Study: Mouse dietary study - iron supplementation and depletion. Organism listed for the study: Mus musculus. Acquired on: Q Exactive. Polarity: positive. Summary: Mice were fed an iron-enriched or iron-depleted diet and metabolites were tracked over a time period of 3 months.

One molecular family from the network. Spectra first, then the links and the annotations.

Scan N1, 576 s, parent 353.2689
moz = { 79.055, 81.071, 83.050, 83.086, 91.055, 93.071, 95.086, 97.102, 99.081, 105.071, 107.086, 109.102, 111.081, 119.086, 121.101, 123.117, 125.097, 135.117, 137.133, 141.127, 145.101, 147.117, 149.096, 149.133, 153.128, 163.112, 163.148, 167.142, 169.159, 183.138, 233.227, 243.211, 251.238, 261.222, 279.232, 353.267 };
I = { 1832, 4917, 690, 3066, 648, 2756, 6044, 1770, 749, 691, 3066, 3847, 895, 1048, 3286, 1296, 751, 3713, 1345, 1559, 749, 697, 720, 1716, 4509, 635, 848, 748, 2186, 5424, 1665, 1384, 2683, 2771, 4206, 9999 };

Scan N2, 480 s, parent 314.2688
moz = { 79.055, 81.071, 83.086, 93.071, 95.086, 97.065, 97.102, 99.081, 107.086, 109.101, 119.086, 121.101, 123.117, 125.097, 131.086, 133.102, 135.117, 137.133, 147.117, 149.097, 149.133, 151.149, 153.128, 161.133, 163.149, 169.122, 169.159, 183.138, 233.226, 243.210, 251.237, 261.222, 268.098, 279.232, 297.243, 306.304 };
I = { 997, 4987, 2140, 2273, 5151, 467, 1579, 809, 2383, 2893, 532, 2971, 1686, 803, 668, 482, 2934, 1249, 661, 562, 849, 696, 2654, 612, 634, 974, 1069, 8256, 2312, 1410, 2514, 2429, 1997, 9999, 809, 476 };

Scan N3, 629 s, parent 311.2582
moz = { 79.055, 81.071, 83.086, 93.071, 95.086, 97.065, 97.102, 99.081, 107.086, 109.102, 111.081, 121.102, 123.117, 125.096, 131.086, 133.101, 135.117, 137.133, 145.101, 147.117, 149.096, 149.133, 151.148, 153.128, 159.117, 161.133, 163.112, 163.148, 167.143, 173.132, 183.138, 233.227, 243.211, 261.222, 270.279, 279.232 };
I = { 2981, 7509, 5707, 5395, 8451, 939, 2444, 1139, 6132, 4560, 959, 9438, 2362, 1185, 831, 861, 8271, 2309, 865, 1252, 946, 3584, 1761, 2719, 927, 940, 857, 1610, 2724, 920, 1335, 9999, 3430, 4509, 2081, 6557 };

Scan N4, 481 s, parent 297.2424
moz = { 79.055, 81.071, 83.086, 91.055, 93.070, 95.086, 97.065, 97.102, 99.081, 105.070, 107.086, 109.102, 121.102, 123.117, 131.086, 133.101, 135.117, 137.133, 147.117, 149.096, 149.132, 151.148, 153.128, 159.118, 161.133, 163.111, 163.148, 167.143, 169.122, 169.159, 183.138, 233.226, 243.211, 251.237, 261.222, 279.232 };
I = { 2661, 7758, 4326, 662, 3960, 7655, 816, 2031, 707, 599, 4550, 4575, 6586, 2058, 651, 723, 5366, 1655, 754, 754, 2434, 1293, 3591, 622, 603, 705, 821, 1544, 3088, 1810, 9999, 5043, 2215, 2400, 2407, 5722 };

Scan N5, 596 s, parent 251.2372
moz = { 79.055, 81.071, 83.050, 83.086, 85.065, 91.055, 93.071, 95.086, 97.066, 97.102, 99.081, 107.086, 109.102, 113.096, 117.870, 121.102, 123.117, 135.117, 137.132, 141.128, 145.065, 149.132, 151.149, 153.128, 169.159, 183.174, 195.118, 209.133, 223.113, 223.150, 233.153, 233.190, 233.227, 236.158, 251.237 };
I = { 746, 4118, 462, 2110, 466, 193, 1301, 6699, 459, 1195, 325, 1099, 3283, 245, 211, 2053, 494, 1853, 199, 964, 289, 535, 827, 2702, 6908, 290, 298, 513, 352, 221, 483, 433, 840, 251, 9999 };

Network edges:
N1 = N4 +C3H4O (56.027)
N1 = N3 +C2H2O (42.011)
N1 = N5 +C4H6O3 (102.032)
N2 = N4 +H3N (17.026)

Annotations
N1: Peaks explained: 95.086 C7H11+, 81.071 C6H9+. Level 3: C21H36O4 | [M+H]+ | MG 18:3 or isomer.
N4: The ion is C18H33O3+.
N3: Level 3: related to FA 16:1 methyl ester, with +C2H2O (+42.0106 Da). (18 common, 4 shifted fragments) So [M+H]+ of C19H34O3. The link is tentative.
N5: The ion is C17H31O+.
N2: The ion is C18H36NO3+.
